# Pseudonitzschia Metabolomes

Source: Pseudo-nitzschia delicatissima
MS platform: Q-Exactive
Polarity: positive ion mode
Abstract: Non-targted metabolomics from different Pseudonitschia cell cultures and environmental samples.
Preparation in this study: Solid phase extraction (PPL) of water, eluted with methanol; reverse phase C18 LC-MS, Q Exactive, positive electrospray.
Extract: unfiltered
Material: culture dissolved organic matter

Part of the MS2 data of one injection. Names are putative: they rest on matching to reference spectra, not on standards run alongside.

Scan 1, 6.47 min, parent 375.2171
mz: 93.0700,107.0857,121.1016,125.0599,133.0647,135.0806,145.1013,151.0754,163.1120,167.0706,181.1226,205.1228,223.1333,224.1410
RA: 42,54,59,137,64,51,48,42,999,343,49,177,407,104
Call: Composition C22H31O5+; not identified further. Estimated probability 1.00.
Peak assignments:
- 93.0700 C7H9+
- 107.0857 C8H11+
- 121.1016 C9H13+
- 125.0599 C7H9O2+
- 133.0647 C9H9O+
- 135.0806 C9H11O+
- 145.1013 C11H13+
- 151.0754 C9H11O2+
- 163.1120 C11H15O+
- 167.0706 C9H11O3+
- 181.1226 C11H17O2+
- 205.1228 C13H17O2+
- 223.1333 C13H19O3+
- 224.1410 C13H20O3+•

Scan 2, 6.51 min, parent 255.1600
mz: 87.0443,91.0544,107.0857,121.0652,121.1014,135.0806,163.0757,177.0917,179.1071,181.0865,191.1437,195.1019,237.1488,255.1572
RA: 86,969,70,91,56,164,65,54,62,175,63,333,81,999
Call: Unknown.

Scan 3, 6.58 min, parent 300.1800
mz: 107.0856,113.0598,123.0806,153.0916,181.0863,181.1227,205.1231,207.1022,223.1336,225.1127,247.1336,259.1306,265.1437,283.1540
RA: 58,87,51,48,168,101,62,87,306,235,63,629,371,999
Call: Likely formula C15H22O5 ([M+NH4]+, ion C15H26NO5+). Estimated probability 0.97.
Peak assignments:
- 107.0856 C8H11+
- 113.0598 C6H9O2+
- 123.0806 C8H11O+
- 153.0916 C9H13O2+
- 181.0863 C10H13O3+
- 181.1227 C11H17O2+
- 205.1231 C13H17O2+
- 207.1022 C12H15O3+
- 223.1336 C13H19O3+
- 225.1127 C12H17O4+
- 247.1336 C15H19O3+
- 265.1437 C15H21O4+
- 283.1540 C15H23O5+

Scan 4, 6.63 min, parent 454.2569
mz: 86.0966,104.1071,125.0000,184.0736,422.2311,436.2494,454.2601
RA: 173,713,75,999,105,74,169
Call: Likely formula C20H40NO8P ([M+H]+, ion C20H41NO8P+). Class: Glycerophospholipids. Estimated probability 0.95.
Peak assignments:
- 86.0966 C5H12N+
- 104.1071 C5H14NO+
- 125.0000 C2H6O4P+
- 184.0736 C5H15NO4P+
- 422.2311 C19H37NO7P+
- 454.2601 C20H41NO8P+ precursor

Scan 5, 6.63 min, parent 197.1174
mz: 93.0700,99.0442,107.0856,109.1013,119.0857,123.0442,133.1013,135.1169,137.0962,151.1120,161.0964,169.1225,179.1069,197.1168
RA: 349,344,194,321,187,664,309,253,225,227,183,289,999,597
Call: Likely formula C11H16O3 ([M+H]+, ion C11H17O3+). Estimated probability 0.78.
Peak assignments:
- 93.0700 C7H9+
- 99.0442 C5H7O2+
- 107.0856 C8H11+
- 109.1013 C8H13+
- 119.0857 C9H11+
- 123.0442 C7H7O2+
- 133.1013 C10H13+
- 135.1169 C10H15+
- 137.0962 C9H13O+
- 151.1120 C10H15O+
- 161.0964 C11H13O+
- 169.1225 C10H17O2+
- 179.1069 C11H15O2+
- 197.1168 C11H17O3+ precursor

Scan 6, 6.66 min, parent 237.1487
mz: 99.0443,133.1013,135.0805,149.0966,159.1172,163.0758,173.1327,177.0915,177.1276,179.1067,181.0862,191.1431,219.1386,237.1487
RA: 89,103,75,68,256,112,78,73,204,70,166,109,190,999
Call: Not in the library, but it fragments like parthenolide (C=C1C(=O)OC2C1CCC(C)=CCCC1(C)OC21) offset by -12.0000 = -C. 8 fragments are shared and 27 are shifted. That gives C14H20O3 ([M+H]+). Treat the relationship as a lead only.
Peak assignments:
- 133.1013 C10H13+
- 135.0805 C9H11O+
- 149.0966 C10H13O+
- 159.1172 C12H15+
- 163.0758 C10H11O2+
- 173.1327 C13H17+
- 177.0915 C11H13O2+
- 177.1276 C12H17O+
- 179.1067 C11H15O2+
- 191.1431 C13H19O+
- 219.1386 C14H19O2+
- 237.1487 C14H21O3+ precursor

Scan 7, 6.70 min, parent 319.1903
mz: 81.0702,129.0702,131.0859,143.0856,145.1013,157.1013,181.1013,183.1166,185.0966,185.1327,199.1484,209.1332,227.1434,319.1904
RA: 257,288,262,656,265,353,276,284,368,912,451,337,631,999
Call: Composition C19H27O4+; not identified further. Estimated probability 1.00.
Peak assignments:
- 81.0702 C6H9+
- 129.0702 C10H9+
- 131.0859 C10H11+
- 143.0856 C11H11+
- 145.1013 C11H13+
- 157.1013 C12H13+
- 183.1166 C14H15+
- 185.0966 C13H13O+
- 185.1327 C14H17+
- 199.1484 C15H19+
- 209.1332 C16H17+
- 227.1434 C16H19O+
- 319.1904 C19H27O4+ precursor

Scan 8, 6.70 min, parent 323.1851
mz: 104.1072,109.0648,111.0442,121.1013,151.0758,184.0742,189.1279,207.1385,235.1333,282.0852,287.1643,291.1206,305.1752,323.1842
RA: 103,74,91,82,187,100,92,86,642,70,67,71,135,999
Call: Composition C18H27O5+; not identified further. Estimated probability 1.00.
Peak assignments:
- 109.0648 C7H9O+
- 111.0442 C6H7O2+
- 121.1013 C9H13+
- 151.0758 C9H11O2+
- 189.1279 C13H17O+
- 207.1385 C13H19O2+
- 235.1333 C14H19O3+
- 287.1643 C18H23O3+
- 305.1752 C18H25O4+
- 323.1842 C18H27O5+ precursor

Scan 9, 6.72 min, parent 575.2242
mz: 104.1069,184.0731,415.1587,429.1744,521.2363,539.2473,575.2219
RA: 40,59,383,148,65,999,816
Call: No annotation.

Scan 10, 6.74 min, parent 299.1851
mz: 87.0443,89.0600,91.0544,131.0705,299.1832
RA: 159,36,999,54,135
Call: Best ion formula, uncertain: C16H27O5+. This ion alone may not settle the call. Estimated probability 0.82.
Peak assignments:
- 87.0443 C4H7O2+
- 91.0544 C7H7+
- 131.0705 C6H11O3+
- 299.1832 C16H27O5+ precursor

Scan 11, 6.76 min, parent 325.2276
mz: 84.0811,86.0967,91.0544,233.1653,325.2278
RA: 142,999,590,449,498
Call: Putatively Denatonium (C21H29N2O, [M]+): CC[N+](CC)(CC(=O)Nc1c(C)cccc1C)Cc1ccccc1.
Peak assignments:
- 84.0811 C5H10N+
- 86.0967 C5H12N+
- 91.0544 C7H7+ benzyl/tropylium
- 233.1653 C14H21N2O+
- 325.2278 C21H29N2O+ precursor

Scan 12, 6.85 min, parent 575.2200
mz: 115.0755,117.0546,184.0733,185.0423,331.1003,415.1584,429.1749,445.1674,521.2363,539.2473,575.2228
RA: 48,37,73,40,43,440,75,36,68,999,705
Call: No annotation.
